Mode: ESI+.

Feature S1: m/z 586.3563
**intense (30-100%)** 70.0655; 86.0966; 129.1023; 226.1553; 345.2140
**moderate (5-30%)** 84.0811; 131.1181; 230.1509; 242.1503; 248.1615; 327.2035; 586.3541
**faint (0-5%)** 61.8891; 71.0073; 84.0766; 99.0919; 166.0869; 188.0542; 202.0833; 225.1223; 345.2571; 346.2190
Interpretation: C26H48N7O8+; most likely C26H47N7O8 as [M+H]+. No structure assigned. Estimated probability 1.00. Retention 0.4 min.
Peak formulas, by exact mass: m/z 70.0655 C4H8N+ | m/z 84.0811 C5H10N+ | m/z 86.0966 C5H12N+ | m/z 129.1023 C6H13N2O+ | m/z 131.1181 C6H15N2O+ | m/z 226.1553 C11H20N3O2+ | m/z 230.1509 C10H20N3O3+ | m/z 242.1503 C11H20N3O3+ | m/z 327.2035 C15H27N4O4+ | m/z 345.2140 C15H29N4O5+ | m/z 586.3541 C26H48N7O8+ (precursor)

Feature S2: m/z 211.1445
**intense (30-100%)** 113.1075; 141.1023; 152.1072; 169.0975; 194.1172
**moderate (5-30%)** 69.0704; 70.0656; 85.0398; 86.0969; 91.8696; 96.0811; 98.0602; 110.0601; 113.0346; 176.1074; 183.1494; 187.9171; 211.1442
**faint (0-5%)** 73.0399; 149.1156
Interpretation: Composition C11H19N2O2+; not identified further. Class: Carboxylic acids and derivatives. Estimated probability 1.00. Retention 0.8 min.
Peak formulas, by exact mass: m/z 69.0704 C5H9+ | m/z 70.0656 C4H8N+ | m/z 73.0399 C2H5N2O+ | m/z 85.0398 C3H5N2O+ | m/z 86.0969 C5H12N+ | m/z 96.0811 C6H10N+ | m/z 98.0602 C5H8NO+ | m/z 110.0601 C6H8NO+ | m/z 113.0346 C4H5N2O2+ | m/z 113.1075 C6H13N2+ | m/z 141.1023 C7H13N2O+ | m/z 152.1072 C9H14NO+ | m/z 169.0975 C8H13N2O2+ | m/z 176.1074 C11H14NO+ | m/z 183.1494 C10H19N2O+ | m/z 194.1172 C11H16NO2+ | m/z 211.1442 C11H19N2O2+ (precursor)

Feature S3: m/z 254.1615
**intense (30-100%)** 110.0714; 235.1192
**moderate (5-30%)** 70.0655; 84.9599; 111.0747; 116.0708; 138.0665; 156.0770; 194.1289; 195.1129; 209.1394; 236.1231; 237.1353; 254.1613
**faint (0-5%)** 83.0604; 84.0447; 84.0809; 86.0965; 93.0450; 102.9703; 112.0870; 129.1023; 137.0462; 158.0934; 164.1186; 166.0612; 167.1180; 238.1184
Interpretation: Level 3: related to the [M+H]+ ion of histidyl-dl-valine, CC(C)C(NC(=O)C(N)Cc1c[nH]cn1)C(=O)O, with +HN -O (-0.9840 Da). Likely C11H19N5O2, observed as [M+H]+. The formula is firmer than the structure. Retention 0.5 min.
Peak formulas, by exact mass: m/z 70.0655 C4H8N+ | m/z 83.0604 C4H7N2+ | m/z 84.0447 C4H6NO+ | m/z 84.0809 C5H10N+ | m/z 86.0965 C5H12N+ | m/z 93.0450 C5H5N2+ | m/z 110.0714 C5H8N3+ | m/z 112.0870 C5H10N3+ | m/z 116.0708 C5H10NO2+ | m/z 129.1023 C6H13N2O+ | m/z 138.0665 C6H8N3O+ | m/z 156.0770 C6H10N3O2+ | m/z 164.1186 C9H14N3+ | m/z 166.0612 C7H8N3O2+ | m/z 194.1289 C10H16N3O+ | m/z 195.1129 C10H15N2O2+ | m/z 209.1394 C10H17N4O+ | m/z 237.1353 C11H17N4O2+ | m/z 254.1613 C11H20N5O2+ (precursor)

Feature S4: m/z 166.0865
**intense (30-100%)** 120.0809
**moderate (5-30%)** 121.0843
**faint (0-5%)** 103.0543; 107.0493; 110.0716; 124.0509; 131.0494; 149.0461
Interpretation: C9H11NO2, seen as [M+H]+; assigned to Phenylalanine, NC(Cc1ccccc1)C(=O)O. Class: Carboxylic acids and derivatives. Estimated probability 0.93. Retention 0.5 min.
Peak formulas, by exact mass: m/z 120.0809 C8H10N+ phenylalanine immonium
Ranked candidates for C9H11NO2 [M+H]+: 0.93 Phenylalanine, NC(Cc1ccccc1)C(=O)O | 0.07 none of these

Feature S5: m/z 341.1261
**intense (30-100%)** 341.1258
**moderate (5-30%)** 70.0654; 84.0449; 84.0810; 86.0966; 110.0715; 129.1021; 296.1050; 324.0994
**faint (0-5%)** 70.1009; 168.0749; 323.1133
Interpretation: C12H22N4NaO4S+; most likely C12H22N4O4S as [M+Na]+. No structure assigned. Class: Carboxylic acids and derivatives. Estimated probability 0.98. Retention 0.6 min.
Peak formulas, by exact mass: m/z 70.0654 C4H8N+ | m/z 84.0449 C4H6NO+ | m/z 84.0810 C5H10N+ | m/z 86.0966 C5H12N+ | m/z 110.0715 C5H8N3+ | m/z 129.1021 C6H13N2O+ | m/z 168.0749 C5H11N3NaO2+ | m/z 296.1050 C11H19N3NaO3S+ | m/z 324.0994 C12H19N3NaO4S+ | m/z 341.1258 C12H22N4NaO4S+ (precursor)
Ranked candidates for C12H22N4O4S [M+Na]+: 0.12 CSCCC(NC(C)=O)C(=O)NC(CCC(N)=O)C(N)=O (in silico) | 0.88 none of these

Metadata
Source: Pseudomonas psychrophila
Acquired on: Q Exactive
Preparation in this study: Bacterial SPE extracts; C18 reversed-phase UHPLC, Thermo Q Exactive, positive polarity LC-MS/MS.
Method: C18 RP, positive, Q Exactive
Title: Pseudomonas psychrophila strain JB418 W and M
Tags: bacteria, cheese culture
